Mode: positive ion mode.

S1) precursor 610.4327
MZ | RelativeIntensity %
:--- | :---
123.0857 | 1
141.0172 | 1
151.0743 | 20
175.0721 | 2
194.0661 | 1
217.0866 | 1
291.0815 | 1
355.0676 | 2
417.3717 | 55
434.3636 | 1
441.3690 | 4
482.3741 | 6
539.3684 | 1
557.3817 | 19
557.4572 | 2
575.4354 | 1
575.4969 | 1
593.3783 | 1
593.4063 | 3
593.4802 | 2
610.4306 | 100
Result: C34H60NO8+; most likely C34H56O8 as [M+NH4]+. No structure assigned. Likely class: Prenol lipids. Elutes at 3.1 min.
Structure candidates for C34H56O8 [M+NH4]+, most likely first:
Cc1c(OC2OC(C(=O)O)C(O)C(O)C2O)cc2c(c1C)OC(C)(CCCC(C)CCCC(C)CCCC(C)C)CC2 (in silico) (0.19)
other (0.81)
Assigned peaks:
151.0743: C9H11O2+
417.3717: C28H49O2+ (C6H11NO6 lost)
482.3741: C32H50O3+•
557.3817: C34H53O6+ (2 H2O + NH3 lost)
593.4063: C34H57O8+ (NH3 lost)
610.4306: C34H60NO8+ precursor

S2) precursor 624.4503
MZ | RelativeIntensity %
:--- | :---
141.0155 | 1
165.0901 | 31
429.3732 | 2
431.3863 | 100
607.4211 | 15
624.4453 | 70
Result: C35H62NO8+; most likely C35H58O8 as [M+NH4]+. No structure assigned. Likely class: Prenol lipids. Elutes at 3.2 min.
Structure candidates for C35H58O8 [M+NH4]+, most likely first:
Cc1c(C)c2c(c(C)c1OC1OC(C(=O)O)C(O)C(O)C1O)CCC(C)(CCCC(C)CCCC(C)CCCC(C)C)O2 (in silico) (0.23)
other (0.77)
Assigned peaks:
165.0901: C10H13O2+
431.3863: C29H51O2+ (C6H11NO6 lost)
607.4211: C35H59O8+ (NH3 lost)
624.4453: C35H62NO8+ precursor

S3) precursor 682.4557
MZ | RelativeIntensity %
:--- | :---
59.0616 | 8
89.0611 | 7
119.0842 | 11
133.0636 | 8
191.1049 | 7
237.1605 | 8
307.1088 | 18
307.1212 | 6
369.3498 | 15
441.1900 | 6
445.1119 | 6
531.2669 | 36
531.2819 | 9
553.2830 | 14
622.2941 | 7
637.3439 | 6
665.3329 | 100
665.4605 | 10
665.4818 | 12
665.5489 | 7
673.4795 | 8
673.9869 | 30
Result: No confident match or formula. Elutes at 3.5 min.

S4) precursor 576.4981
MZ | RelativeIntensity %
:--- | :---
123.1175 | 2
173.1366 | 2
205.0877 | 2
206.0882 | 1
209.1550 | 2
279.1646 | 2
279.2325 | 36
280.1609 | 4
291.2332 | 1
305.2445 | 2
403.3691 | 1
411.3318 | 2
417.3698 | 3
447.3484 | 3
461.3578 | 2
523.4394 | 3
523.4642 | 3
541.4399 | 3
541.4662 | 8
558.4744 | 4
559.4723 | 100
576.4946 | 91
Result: C36H66NO4+; most likely C36H62O4 as [M+NH4]+. No structure assigned. Elutes at 3.9 min.
Assigned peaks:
279.2325: C18H31O2+
559.4723: C36H63O4+ (NH3 lost)
576.4946: C36H66NO4+ precursor

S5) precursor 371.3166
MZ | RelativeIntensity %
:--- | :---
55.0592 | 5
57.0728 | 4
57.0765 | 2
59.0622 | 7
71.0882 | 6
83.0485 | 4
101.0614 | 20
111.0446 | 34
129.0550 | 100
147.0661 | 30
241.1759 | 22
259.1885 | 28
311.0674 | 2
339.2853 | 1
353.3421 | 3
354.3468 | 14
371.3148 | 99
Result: Ion formula C22H43O4+; adduct and structure open. This ion alone may not settle the call. Elutes at 4.2 min.
Assigned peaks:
83.0485: C5H7O+
111.0446: C6H7O2+
129.0550: C6H9O3+
259.1885: C14H27O4+ (C8H16 lost)
371.3148: C22H43O4+ precursor

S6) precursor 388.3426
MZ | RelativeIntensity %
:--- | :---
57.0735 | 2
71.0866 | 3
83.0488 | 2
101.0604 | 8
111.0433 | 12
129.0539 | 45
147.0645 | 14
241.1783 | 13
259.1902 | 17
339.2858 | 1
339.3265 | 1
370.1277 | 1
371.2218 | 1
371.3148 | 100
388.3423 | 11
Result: Ion formula C22H46NO4+; adduct and structure open. Likely class: Fatty Acyls. Elutes at 4.2 min.
Assigned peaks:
101.0604: C5H9O2+
111.0433: C6H7O2+
129.0539: C6H9O3+
147.0645: C6H11O4+
259.1902: C14H27O4+ (C8H19N lost)
371.3148: C22H43O4+ (NH3 lost)
388.3423: C22H46NO4+ precursor

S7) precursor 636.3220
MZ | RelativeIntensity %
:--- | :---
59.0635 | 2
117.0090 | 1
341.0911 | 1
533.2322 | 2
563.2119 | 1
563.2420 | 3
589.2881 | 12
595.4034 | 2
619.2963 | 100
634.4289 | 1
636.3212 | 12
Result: Level 4: C32H39F2N9O3 | [M+H]+. Elutes at 4.3 min.
Assigned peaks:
589.2881: C30H36FN9O3+•
619.2963: C32H37F2N8O3+ (NH3 lost)
636.3212: C32H40F2N9O3+ precursor

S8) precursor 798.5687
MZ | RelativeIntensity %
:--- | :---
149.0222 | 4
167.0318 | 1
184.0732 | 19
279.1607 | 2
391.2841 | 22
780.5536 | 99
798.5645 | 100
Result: C44H81NO9P+; most likely C44H80NO9P as [M+H]+. No structure assigned. Likely class: Glycerophospholipids. Elutes at 4.5 min.
Assigned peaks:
184.0732: C5H15NO4P+
391.2841: C24H39O4+
780.5536: C44H79NO8P+ (H2O lost)
798.5645: C44H81NO9P+ precursor

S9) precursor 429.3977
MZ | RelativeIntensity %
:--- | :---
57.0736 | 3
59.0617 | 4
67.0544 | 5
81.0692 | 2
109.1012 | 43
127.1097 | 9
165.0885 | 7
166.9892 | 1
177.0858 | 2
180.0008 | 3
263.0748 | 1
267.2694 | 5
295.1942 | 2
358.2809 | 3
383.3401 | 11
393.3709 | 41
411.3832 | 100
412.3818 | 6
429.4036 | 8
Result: C26H53O4+; most likely C26H52O4 as [M+H]+. No structure assigned. Likely class: Fatty Acyls. Elutes at 4.6 min.
Assigned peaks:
67.0544: C5H7+
109.1012: C8H13+
267.2694: C18H35O+ (C8H18O3 lost)
393.3709: C26H49O2+ (2 H2O lost)
411.3832: C26H51O3+ (H2O lost)

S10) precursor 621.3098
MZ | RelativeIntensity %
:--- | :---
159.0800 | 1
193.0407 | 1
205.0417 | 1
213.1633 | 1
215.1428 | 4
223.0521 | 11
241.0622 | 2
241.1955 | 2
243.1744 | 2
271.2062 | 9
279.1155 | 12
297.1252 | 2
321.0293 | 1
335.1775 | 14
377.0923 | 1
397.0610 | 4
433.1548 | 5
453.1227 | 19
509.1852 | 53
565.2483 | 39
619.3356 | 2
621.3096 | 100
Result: C33H51O7P2+; most likely C33H50O7P2 as [M+H]+. No structure assigned. Likely class: Benzene and substituted derivatives. Elutes at 4.7 min.
Structure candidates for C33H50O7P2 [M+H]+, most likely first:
CC(C)(C)c1ccc(OP2OCC3(CO2)COP(=O)(Oc2ccc(C(C)(C)C)cc2C(C)(C)C)OC3)c(C(C)(C)C)c1 (0.30)
CC(C)(C)c1ccc(OP2(=O)OCC3(CO2)COP(=O)(c2ccc(C(C)(C)C)cc2C(C)(C)C)OC3)c(C(C)(C)C)c1 (in silico) (0.04)
other (0.66)
Assigned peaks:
215.1428: C15H19O+
223.0521: C11H12O3P+
271.2062: C19H27O+
397.0610: C17H19O7P2+
433.1548: C19H31O7P2+ (C14H20 lost)
453.1227: C21H27O7P2+ (C12H24 lost)
509.1852: C25H35O7P2+ (C8H16 lost)
565.2483: C29H43O7P2+ (C4H8 lost)
621.3096: C33H51O7P2+ precursor

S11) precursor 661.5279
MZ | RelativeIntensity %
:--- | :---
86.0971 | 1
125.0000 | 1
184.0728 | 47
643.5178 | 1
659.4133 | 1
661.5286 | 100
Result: sphingomyelin; SM 31:1;O2; C36H73N2O6P; [M+H]+. Elutes at 4.7 min.
Assigned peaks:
184.0728: C5H15NO4P+
661.5286: C36H74N2O6P+ precursor

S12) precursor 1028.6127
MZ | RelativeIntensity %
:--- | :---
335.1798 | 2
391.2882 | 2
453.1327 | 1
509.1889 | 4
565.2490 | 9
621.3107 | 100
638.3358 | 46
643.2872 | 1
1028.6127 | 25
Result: Unknown. Elutes at 4.7 min.

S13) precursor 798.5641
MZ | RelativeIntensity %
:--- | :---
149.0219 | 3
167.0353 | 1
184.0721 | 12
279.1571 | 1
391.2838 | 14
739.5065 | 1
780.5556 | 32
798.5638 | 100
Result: C44H81NO9P+; most likely C44H80NO9P as [M+H]+. No structure assigned. Elutes at 5.0 min.
Assigned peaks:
184.0721: C5H15NO4P+
391.2838: C24H39O4+
780.5556: C44H79NO8P+ (H2O lost)
798.5638: C44H81NO9P+ precursor

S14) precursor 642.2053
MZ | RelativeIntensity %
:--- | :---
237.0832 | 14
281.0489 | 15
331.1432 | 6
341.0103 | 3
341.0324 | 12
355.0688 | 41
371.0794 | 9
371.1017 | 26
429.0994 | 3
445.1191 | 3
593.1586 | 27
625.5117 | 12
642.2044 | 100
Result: Not annotated. Elutes at 5.3 min.

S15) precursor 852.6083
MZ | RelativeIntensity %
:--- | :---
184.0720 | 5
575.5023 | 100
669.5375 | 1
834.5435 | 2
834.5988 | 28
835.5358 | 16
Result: Unassigned. Elutes at 5.3 min.

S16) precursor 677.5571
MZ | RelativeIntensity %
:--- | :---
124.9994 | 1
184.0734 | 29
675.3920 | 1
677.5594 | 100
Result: C37H78N2O6P+; most likely C37H77N2O6P as [M+H]+. No structure assigned. Likely class: Sphingolipids. Elutes at 5.4 min.
Assigned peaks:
184.0734: C5H15NO4P+
677.5594: C37H78N2O6P+ precursor

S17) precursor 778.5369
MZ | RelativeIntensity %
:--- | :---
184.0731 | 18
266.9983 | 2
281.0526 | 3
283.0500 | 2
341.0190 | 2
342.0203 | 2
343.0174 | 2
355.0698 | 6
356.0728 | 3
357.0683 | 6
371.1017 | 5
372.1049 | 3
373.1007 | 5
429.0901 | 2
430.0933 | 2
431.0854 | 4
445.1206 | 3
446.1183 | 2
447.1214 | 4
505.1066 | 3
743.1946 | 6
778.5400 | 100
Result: [M+H]+ of PC 36:6, C44H76NO8P (rule-based lipid annotation). Elutes at 5.4 min.
Assigned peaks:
184.0731: C5H15NO4P+
283.0500: C16H12O3P+
371.1017: C20H20O5P+
778.5400: C44H77NO8P+ precursor

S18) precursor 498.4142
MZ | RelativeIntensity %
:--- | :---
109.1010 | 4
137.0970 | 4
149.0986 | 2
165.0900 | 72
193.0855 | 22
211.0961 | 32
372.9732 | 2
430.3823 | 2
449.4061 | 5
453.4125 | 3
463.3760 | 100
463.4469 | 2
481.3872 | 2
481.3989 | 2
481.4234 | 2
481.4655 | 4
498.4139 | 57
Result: C29H56NO5+; most likely C29H52O5 as [M+NH4]+. No structure assigned. Elutes at 5.5 min.
Assigned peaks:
165.0900: C10H13O2+
193.0855: C11H13O3+
211.0961: C11H15O4+
463.3760: C29H51O4+ (H2O + NH3 lost)
498.4139: C29H56NO5+ precursor

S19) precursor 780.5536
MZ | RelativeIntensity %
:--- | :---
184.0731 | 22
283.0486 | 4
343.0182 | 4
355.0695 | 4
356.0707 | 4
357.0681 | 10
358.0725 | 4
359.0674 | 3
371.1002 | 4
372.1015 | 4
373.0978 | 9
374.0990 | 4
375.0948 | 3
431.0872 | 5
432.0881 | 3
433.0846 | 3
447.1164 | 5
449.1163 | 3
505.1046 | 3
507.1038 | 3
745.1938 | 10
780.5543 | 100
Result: [M+H]+ of PC 36:5, C44H78NO8P (rule-based lipid annotation). Elutes at 5.5 min.
Assigned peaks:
184.0731: C5H15NO4P+
780.5543: C44H79NO8P+ precursor

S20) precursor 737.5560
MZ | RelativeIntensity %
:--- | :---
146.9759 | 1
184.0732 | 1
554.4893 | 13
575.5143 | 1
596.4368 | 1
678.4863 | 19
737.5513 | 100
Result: C40H79N2NaO6P+; most likely C40H79N2O6P as [M+Na]+. No structure assigned. Elutes at 5.7 min.
Assigned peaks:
678.4863: C37H70NNaO6P+ (C3H9N lost)
737.5513: C40H79N2NaO6P+ precursor

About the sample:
Method: positive mode QTOF
Run type: pooled QC
Dataset: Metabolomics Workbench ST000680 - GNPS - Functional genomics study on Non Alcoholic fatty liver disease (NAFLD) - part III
